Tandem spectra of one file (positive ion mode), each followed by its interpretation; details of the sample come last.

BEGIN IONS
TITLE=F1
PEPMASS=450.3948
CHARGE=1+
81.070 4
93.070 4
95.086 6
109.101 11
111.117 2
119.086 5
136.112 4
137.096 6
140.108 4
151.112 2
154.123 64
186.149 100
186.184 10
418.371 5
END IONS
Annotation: Likely formula C28H51NO3 ([M+H]+, ion C28H52NO3+). Confidence 0.99. Eluted at 12.1 min.
Peaks: 186.149 = C10H20NO2+ | 154.123 = C9H16NO+ | 137.096 = C9H13O+ | 136.112 = C9H14N+ | 119.086 = C9H11+ | 109.101 = C8H13+ | 95.086 = C7H11+ | 81.070 = C6H9+
Possible structures for C28H51NO3 [M+H]+ (probability): CCCCCCCCC=CCCCCCCCC(=O)NCC1(CC(=O)OC)CCCCC1 (in silico), p=15% | none of these, p=85%

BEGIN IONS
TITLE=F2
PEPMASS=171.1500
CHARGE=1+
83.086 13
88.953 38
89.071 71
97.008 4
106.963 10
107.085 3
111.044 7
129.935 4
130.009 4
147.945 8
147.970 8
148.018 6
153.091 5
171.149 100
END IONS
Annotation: Likely formula C9H18N2O ([M+H]+, ion C9H19N2O+). Confidence 0.94. Eluted at 13.4 min.
Peaks: 171.149 = C9H19N2O+ precursor | 107.085 = C8H11+ loss of CH8N2O | 89.071 = C3H9N2O+ loss of C6H10 | 83.086 = C6H11+ loss of C3H8N2O

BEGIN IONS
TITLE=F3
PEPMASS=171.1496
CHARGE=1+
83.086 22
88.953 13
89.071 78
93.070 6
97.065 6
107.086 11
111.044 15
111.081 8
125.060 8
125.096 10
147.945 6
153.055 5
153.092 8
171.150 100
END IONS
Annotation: Likely formula C9H18N2O ([M+H]+, ion C9H19N2O+). Confidence 0.95. Eluted at 14.2 min.
Peaks: 171.150 = C9H19N2O+ precursor | 125.096 = C8H13O+ loss of CH6N2 | 111.081 = C7H11O+ loss of C2H8N2 | 107.086 = C8H11+ loss of CH8N2O | 97.065 = C6H9O+ loss of C3H10N2 | 93.070 = C7H9+ loss of C2H10N2O | 89.071 = C3H9N2O+ loss of C6H10 | 83.086 = C6H11+ loss of C3H8N2O

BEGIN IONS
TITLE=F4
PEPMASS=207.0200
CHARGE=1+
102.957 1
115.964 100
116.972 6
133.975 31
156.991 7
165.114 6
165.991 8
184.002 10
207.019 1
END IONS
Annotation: Unknown. Eluted at 13.1 min.

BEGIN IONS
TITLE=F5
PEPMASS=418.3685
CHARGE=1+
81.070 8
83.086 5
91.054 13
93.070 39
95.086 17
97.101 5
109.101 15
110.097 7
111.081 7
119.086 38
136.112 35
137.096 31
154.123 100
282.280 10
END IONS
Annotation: Tentative composition C27H48NO2+. Confidence 0.60. Eluted at 12.1 min.
Peaks: 282.280 = C18H36NO+ | 154.123 = C9H16NO+ | 137.096 = C9H13O+ | 136.112 = C9H14N+ | 119.086 = C9H11+ | 111.081 = C7H11O+ | 110.097 = C7H12N+ | 109.101 = C8H13+ | 97.101 = C7H13+ | 95.086 = C7H11+ | 93.070 = C7H9+ | 91.054 = C7H7+ | 83.086 = C6H11+ | 81.070 = C6H9+

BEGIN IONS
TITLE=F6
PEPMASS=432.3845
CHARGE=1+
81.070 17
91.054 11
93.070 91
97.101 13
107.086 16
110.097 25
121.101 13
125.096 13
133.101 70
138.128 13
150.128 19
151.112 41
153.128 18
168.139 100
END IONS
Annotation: Likely formula C28H49NO2 ([M+H]+, ion C28H50NO2+). Confidence 0.76. Eluted at 11.9 min.
Peaks: 168.139 = C10H18NO+ | 153.128 = C10H17O+ | 151.112 = C10H15O+ | 150.128 = C10H16N+ | 138.128 = C9H16N+ | 133.101 = C10H13+ | 125.096 = C8H13O+ | 121.101 = C9H13+ | 110.097 = C7H12N+ | 107.086 = C8H11+ | 97.101 = C7H13+ | 93.070 = C7H9+ | 91.054 = C7H7+ | 81.070 = C6H9+

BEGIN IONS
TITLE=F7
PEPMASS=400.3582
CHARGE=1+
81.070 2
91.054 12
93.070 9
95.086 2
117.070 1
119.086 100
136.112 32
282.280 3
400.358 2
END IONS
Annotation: Ion formula C27H46NO+; adduct and structure open. Confidence 1.00. Eluted at 12.2 min.
Peaks: 400.358 = C27H46NO+ precursor | 136.112 = C9H14N+ | 119.086 = C9H11+ | 93.070 = C7H9+ | 91.054 = C7H7+

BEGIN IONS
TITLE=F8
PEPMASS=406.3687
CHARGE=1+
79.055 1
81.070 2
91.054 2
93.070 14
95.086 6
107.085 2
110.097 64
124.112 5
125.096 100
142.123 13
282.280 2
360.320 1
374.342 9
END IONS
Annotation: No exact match. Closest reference: FA 18:1 amide of tyramine ([M+H]+ 402.3367), shifted by +4.0313 (+H4). That gives C26H47NO2 ([M+H]+). The link is tentative. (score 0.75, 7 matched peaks). Eluted at 11.9 min.
Peaks: 282.280 = C18H36NO+ | 142.123 = C8H16NO+ | 125.096 = C8H13O+ | 107.085 = C8H11+ | 95.086 = C7H11+ | 93.070 = C7H9+ | 91.054 = C7H7+ | 81.070 = C6H9+

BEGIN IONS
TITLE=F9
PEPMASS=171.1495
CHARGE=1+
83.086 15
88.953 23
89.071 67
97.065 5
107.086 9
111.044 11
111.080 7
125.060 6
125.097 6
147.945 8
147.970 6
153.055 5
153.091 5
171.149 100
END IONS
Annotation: Likely formula C9H18N2O ([M+H]+, ion C9H19N2O+). Confidence 0.95. Eluted at 13.6 min.
Peaks: 171.149 = C9H19N2O+ precursor | 125.097 = C8H13O+ loss of CH6N2 | 111.080 = C7H11O+ loss of C2H8N2 | 107.086 = C8H11+ loss of CH8N2O | 97.065 = C6H9O+ loss of C3H10N2 | 89.071 = C3H9N2O+ loss of C6H10 | 83.086 = C6H11+ loss of C3H8N2O

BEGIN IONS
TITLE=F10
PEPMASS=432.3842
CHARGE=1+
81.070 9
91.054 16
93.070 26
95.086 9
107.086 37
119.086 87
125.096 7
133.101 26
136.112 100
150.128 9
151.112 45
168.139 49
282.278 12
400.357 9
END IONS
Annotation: Likely formula C28H49NO2 ([M+H]+, ion C28H50NO2+). Confidence 0.71. Eluted at 12.1 min.
Peaks: 400.357 = C27H46NO+ loss of CH4O | 168.139 = C10H18NO+ | 151.112 = C10H15O+ | 150.128 = C10H16N+ | 136.112 = C9H14N+ | 133.101 = C10H13+ | 125.096 = C8H13O+ | 119.086 = C9H11+ | 107.086 = C8H11+ | 95.086 = C7H11+ | 93.070 = C7H9+ | 91.054 = C7H7+ | 81.070 = C6H9+

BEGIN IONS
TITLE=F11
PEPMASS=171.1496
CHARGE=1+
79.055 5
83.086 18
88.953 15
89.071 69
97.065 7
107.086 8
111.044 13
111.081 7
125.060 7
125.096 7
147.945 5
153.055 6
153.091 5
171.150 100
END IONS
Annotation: Likely formula C9H18N2O ([M+H]+, ion C9H19N2O+). Confidence 0.95. Eluted at 13.9 min.
Peaks: 171.150 = C9H19N2O+ precursor | 125.096 = C8H13O+ loss of CH6N2 | 111.081 = C7H11O+ loss of C2H8N2 | 107.086 = C8H11+ loss of CH8N2O | 97.065 = C6H9O+ loss of C3H10N2 | 89.071 = C3H9N2O+ loss of C6H10 | 83.086 = C6H11+ loss of C3H8N2O | 79.055 = C6H7+ loss of C3H12N2O

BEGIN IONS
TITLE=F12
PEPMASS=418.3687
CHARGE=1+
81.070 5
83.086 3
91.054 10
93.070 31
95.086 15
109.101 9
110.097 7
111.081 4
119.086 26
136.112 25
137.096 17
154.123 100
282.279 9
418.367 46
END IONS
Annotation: Tentative composition C27H48NO2+. Confidence 0.60. Eluted at 12.2 min.
Peaks: 418.367 = C27H48NO2+ precursor | 282.279 = C18H36NO+ | 154.123 = C9H16NO+ | 137.096 = C9H13O+ | 136.112 = C9H14N+ | 119.086 = C9H11+ | 111.081 = C7H11O+ | 110.097 = C7H12N+ | 109.101 = C8H13+ | 95.086 = C7H11+ | 93.070 = C7H9+ | 91.054 = C7H7+ | 81.070 = C6H9+

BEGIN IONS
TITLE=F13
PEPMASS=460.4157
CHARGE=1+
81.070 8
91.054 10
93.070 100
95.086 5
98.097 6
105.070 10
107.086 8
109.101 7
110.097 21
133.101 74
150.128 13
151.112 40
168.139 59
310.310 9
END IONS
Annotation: Ion formula C30H54NO2+; adduct and structure open. Confidence 0.97. Eluted at 12.3 min.
Peaks: 310.310 = C20H40NO+ | 168.139 = C10H18NO+ | 151.112 = C10H15O+ | 150.128 = C10H16N+ | 133.101 = C10H13+ | 110.097 = C7H12N+ | 109.101 = C8H13+ | 107.086 = C8H11+ | 105.070 = C8H9+ | 98.097 = C6H12N+ | 95.086 = C7H11+ | 93.070 = C7H9+ | 91.054 = C7H7+ | 81.070 = C6H9+

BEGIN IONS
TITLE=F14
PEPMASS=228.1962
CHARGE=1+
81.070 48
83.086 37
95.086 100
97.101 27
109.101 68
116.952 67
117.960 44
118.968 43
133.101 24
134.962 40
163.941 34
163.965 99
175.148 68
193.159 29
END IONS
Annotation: Ion formula C13H26NO2+; adduct and structure open. Confidence 0.99. Eluted at 13.2 min.
Peaks: 193.159 = C13H21O+ loss of H2O + NH3 | 175.148 = C13H19+ loss of 2 H2O + NH3 | 133.101 = C10H13+ loss of C3H13NO2 | 109.101 = C8H13+ | 97.101 = C7H13+ | 95.086 = C7H11+ | 83.086 = C6H11+ | 81.070 = C6H9+

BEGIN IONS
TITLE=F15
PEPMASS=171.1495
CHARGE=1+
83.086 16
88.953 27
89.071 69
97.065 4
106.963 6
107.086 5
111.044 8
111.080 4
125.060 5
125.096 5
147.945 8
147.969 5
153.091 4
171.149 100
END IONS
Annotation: Likely formula C9H18N2O ([M+H]+, ion C9H19N2O+). Confidence 0.95. Eluted at 13.5 min.
Peaks: 171.149 = C9H19N2O+ precursor | 125.096 = C8H13O+ loss of CH6N2 | 111.080 = C7H11O+ loss of C2H8N2 | 107.086 = C8H11+ loss of CH8N2O | 97.065 = C6H9O+ loss of C3H10N2 | 89.071 = C3H9N2O+ loss of C6H10 | 83.086 = C6H11+ loss of C3H8N2O

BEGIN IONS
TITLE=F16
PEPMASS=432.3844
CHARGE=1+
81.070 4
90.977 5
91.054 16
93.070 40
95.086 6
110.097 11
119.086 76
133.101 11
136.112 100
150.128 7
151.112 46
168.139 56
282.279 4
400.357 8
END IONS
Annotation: Likely formula C28H49NO2 ([M+H]+, ion C28H50NO2+). Confidence 0.73. Eluted at 12.3 min.
Peaks: 400.357 = C27H46NO+ loss of CH4O | 282.279 = C18H36NO+ | 168.139 = C10H18NO+ | 151.112 = C10H15O+ | 150.128 = C10H16N+ | 136.112 = C9H14N+ | 133.101 = C10H13+ | 119.086 = C9H11+ | 110.097 = C7H12N+ | 95.086 = C7H11+ | 93.070 = C7H9+ | 91.054 = C7H7+

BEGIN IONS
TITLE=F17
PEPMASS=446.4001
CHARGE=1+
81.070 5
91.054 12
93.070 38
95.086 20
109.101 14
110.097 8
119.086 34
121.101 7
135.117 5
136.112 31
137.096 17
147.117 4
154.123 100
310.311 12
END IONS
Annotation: Ion formula C29H52NO2+; adduct and structure open. Confidence 0.95. Eluted at 12.3 min.
Peaks: 310.311 = C20H40NO+ | 154.123 = C9H16NO+ | 147.117 = C11H15+ | 137.096 = C9H13O+ | 136.112 = C9H14N+ | 135.117 = C10H15+ | 121.101 = C9H13+ | 119.086 = C9H11+ | 110.097 = C7H12N+ | 109.101 = C8H13+ | 95.086 = C7H11+ | 93.070 = C7H9+ | 91.054 = C7H7+ | 81.070 = C6H9+

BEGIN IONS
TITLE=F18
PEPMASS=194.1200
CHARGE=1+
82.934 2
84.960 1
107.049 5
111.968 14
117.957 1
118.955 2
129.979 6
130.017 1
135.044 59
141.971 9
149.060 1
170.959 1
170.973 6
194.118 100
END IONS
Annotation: Ion formula C11H16NO2+; adduct and structure open. Confidence 0.91. Eluted at 13.2 min.
Peaks: 194.118 = C11H16NO2+ precursor | 135.044 = C8H7O2+ loss of C3H9N | 107.049 = C7H7O+ loss of C4H9NO

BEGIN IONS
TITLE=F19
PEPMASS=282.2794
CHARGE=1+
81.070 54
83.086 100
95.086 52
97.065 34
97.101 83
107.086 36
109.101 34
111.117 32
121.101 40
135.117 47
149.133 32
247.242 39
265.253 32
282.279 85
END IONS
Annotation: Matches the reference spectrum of FA 18:1 amide: C18H35NO, ion [M+H]+. Eluted at 12.4 min.
Peaks: 282.279 = C18H36NO+ precursor | 265.253 = C18H33O+ loss of NH3 | 247.242 = C18H31+ loss of H2O + NH3 | 149.133 = C11H17+ | 135.117 = C10H15+ | 121.101 = C9H13+ | 111.117 = C8H15+ | 109.101 = C8H13+ | 107.086 = C8H11+ | 97.101 = C7H13+ | 97.065 = C6H9O+ | 95.086 = C7H11+ | 83.086 = C6H11+ | 81.070 = C6H9+

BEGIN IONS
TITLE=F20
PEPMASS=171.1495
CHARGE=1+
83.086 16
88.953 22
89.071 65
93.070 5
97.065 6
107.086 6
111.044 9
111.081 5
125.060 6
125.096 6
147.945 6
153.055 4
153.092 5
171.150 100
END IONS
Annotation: Likely formula C9H18N2O ([M+H]+, ion C9H19N2O+). Confidence 0.95. Eluted at 13.7 min.
Peaks: 171.150 = C9H19N2O+ precursor | 125.096 = C8H13O+ loss of CH6N2 | 111.081 = C7H11O+ loss of C2H8N2 | 107.086 = C8H11+ loss of CH8N2O | 97.065 = C6H9O+ loss of C3H10N2 | 93.070 = C7H9+ loss of C2H10N2O | 89.071 = C3H9N2O+ loss of C6H10 | 83.086 = C6H11+ loss of C3H8N2O

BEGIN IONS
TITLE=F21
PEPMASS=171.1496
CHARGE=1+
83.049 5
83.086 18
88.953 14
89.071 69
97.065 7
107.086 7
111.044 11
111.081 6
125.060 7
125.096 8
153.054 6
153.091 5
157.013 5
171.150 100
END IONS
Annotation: Likely formula C9H18N2O ([M+H]+, ion C9H19N2O+). Confidence 0.95. Eluted at 14.3 min.
Peaks: 171.150 = C9H19N2O+ precursor | 125.096 = C8H13O+ loss of CH6N2 | 111.081 = C7H11O+ loss of C2H8N2 | 107.086 = C8H11+ loss of CH8N2O | 97.065 = C6H9O+ loss of C3H10N2 | 89.071 = C3H9N2O+ loss of C6H10 | 83.086 = C6H11+ loss of C3H8N2O | 83.049 = C5H7O+ loss of C4H12N2

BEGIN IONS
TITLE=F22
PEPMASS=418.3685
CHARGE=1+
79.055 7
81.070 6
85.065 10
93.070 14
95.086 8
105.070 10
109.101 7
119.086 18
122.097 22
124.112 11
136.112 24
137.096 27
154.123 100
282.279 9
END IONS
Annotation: Tentative composition C27H48NO2+. Confidence 0.60. Eluted at 12.0 min.
Peaks: 282.279 = C18H36NO+ | 154.123 = C9H16NO+ | 137.096 = C9H13O+ | 136.112 = C9H14N+ | 124.112 = C8H14N+ | 122.097 = C8H12N+ | 119.086 = C9H11+ | 109.101 = C8H13+ | 105.070 = C8H9+ | 95.086 = C7H11+ | 93.070 = C7H9+ | 85.065 = C5H9O+ | 81.070 = C6H9+ | 79.055 = C6H7+

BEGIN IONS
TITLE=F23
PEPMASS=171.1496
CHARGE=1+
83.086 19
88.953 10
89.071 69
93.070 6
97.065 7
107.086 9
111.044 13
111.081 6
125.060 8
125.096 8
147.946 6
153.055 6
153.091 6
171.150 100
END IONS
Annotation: Likely formula C9H18N2O ([M+H]+, ion C9H19N2O+). Confidence 0.95. Eluted at 14.1 min.
Peaks: 171.150 = C9H19N2O+ precursor | 125.096 = C8H13O+ loss of CH6N2 | 111.081 = C7H11O+ loss of C2H8N2 | 107.086 = C8H11+ loss of CH8N2O | 97.065 = C6H9O+ loss of C3H10N2 | 93.070 = C7H9+ loss of C2H10N2O | 89.071 = C3H9N2O+ loss of C6H10 | 83.086 = C6H11+ loss of C3H8N2O

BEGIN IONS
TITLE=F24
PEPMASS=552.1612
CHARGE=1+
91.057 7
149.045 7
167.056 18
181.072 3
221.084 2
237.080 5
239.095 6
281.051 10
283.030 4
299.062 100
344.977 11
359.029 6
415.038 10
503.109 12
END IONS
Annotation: No annotation. Eluted at 13.0 min.

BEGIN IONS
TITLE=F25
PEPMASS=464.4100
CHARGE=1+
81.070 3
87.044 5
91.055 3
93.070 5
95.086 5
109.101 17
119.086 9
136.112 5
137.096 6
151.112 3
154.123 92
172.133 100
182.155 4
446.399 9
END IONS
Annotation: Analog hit: FA 20:1 amide of gamma-aminobutyric acid | [M+H]+ | delta +68.0626 | +C5H8. Ion C29H54NO3+, neutral C29H53NO3. The link is tentative. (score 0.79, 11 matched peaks). Eluted at 11.9 min.
Peaks: 172.133 = C9H18NO2+ | 154.123 = C9H16NO+ | 109.101 = C8H13+ | 95.086 = C7H11+ | 93.070 = C7H9+ | 87.044 = C4H7O2+ | 81.070 = C6H9+

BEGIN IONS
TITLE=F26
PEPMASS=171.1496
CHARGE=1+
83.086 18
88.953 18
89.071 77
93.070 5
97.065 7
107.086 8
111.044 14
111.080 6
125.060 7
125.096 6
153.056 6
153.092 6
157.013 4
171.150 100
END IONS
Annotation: Likely formula C9H18N2O ([M+H]+, ion C9H19N2O+). Confidence 0.95. Eluted at 14.4 min.
Peaks: 171.150 = C9H19N2O+ precursor | 125.096 = C8H13O+ loss of CH6N2 | 111.080 = C7H11O+ loss of C2H8N2 | 107.086 = C8H11+ loss of CH8N2O | 97.065 = C6H9O+ loss of C3H10N2 | 93.070 = C7H9+ loss of C2H10N2O | 89.071 = C3H9N2O+ loss of C6H10 | 83.086 = C6H11+ loss of C3H8N2O

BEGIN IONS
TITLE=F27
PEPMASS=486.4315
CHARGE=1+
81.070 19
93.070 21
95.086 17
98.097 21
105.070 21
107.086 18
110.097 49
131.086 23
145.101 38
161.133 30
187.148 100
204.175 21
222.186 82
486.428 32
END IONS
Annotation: Ion formula C32H56NO2+; adduct and structure open. Confidence 0.98. Eluted at 12.5 min.
Peaks: 486.428 = C32H56NO2+ precursor | 222.186 = C14H24NO+ | 204.175 = C14H22N+ | 187.148 = C14H19+ | 161.133 = C12H17+ | 145.101 = C11H13+ | 131.086 = C10H11+ | 110.097 = C7H12N+ | 107.086 = C8H11+ | 105.070 = C8H9+ | 98.097 = C6H12N+ | 95.086 = C7H11+ | 93.070 = C7H9+ | 81.070 = C6H9+

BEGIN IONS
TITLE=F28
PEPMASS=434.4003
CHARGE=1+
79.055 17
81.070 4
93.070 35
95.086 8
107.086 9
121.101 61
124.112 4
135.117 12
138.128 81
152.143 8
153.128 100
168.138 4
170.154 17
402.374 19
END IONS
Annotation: Likely formula C28H51NO2 ([M+H]+, ion C28H52NO2+). Confidence 0.77. Eluted at 12.5 min.
Peaks: 402.374 = C27H48NO+ loss of CH4O | 170.154 = C10H20NO+ | 168.138 = C10H18NO+ | 153.128 = C10H17O+ | 152.143 = C10H18N+ | 138.128 = C9H16N+ | 135.117 = C10H15+ | 121.101 = C9H13+ | 107.086 = C8H11+ | 95.086 = C7H11+ | 93.070 = C7H9+ | 81.070 = C6H9+ | 79.055 = C6H7+

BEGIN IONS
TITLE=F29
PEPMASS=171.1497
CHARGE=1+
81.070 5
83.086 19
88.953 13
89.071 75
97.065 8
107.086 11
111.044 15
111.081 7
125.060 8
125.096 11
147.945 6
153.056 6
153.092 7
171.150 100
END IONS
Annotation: Likely formula C9H18N2O ([M+H]+, ion C9H19N2O+). Confidence 0.95. Eluted at 14.0 min.
Peaks: 171.150 = C9H19N2O+ precursor | 125.096 = C8H13O+ loss of CH6N2 | 111.081 = C7H11O+ loss of C2H8N2 | 107.086 = C8H11+ loss of CH8N2O | 97.065 = C6H9O+ loss of C3H10N2 | 89.071 = C3H9N2O+ loss of C6H10 | 83.086 = C6H11+ loss of C3H8N2O | 81.070 = C6H9+ loss of C3H10N2O

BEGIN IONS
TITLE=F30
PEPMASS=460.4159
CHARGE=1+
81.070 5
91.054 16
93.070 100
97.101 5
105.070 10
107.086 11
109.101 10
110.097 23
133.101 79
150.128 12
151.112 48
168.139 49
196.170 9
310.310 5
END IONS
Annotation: Ion formula C30H54NO2+; adduct and structure open. Confidence 0.97. Eluted at 12.5 min.
Peaks: 310.310 = C20H40NO+ | 196.170 = C12H22NO+ | 168.139 = C10H18NO+ | 151.112 = C10H15O+ | 150.128 = C10H16N+ | 133.101 = C10H13+ | 110.097 = C7H12N+ | 109.101 = C8H13+ | 107.086 = C8H11+ | 105.070 = C8H9+ | 97.101 = C7H13+ | 93.070 = C7H9+ | 91.054 = C7H7+ | 81.070 = C6H9+

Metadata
Source given for the study: environmental samples
Acquired on: Q Exactive
Sample: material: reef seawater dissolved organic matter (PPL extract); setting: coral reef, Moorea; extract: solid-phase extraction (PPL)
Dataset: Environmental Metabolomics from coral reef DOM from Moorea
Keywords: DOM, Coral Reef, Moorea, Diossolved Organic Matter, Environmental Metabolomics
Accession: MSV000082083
